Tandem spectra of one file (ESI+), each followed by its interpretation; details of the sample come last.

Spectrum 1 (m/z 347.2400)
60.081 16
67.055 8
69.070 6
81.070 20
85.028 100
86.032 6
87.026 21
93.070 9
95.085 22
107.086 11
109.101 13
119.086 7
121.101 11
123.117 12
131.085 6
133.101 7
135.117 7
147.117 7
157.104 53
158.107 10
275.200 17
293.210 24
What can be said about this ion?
C18H35O6+; most likely C18H34O6 as [M+H]+. No structure assigned. (p = 0.96). Retention time: 259 s.

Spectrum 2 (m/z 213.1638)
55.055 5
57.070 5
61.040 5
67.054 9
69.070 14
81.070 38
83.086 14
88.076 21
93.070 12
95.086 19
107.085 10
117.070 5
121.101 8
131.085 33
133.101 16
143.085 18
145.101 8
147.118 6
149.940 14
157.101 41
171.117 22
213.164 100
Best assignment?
Ion formula C16H21+; adduct and structure open. (p = 1.00). Retention time: 259 s.

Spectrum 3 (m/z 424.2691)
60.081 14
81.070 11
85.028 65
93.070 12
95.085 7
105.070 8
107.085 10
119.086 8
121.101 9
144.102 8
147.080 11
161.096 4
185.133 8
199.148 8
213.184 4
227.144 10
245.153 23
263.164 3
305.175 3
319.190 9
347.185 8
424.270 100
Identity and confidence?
acylcarnitine; CAR 16:4;O2; C23H37NO6; [M+H]+. Retention time: 261 s.

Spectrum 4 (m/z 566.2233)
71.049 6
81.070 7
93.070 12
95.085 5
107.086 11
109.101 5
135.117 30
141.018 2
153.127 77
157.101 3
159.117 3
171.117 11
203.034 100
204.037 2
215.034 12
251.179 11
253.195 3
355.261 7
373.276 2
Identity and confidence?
C27H36NO12+; most likely C27H32O12 as [M+NH4]+. No structure assigned. Class: Fatty Acyls. (p = 0.99). Retention time: 261 s.

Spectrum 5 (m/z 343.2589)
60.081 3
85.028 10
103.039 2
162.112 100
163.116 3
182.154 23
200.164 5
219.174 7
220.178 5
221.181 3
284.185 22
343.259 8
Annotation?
Best ion formula, uncertain: C18H35N2O4+. (p = 0.51). Retention time: 262 s.

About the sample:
Species: Homo sapiens
Acquired on: Q Exactive
Preparation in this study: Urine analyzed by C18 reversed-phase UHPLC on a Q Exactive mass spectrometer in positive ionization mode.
Sample: material: urine; method: C18 RP-UHPLC positive mode, Q Exactive; clinical group: healthy
Title: SEED Grants - - Urine
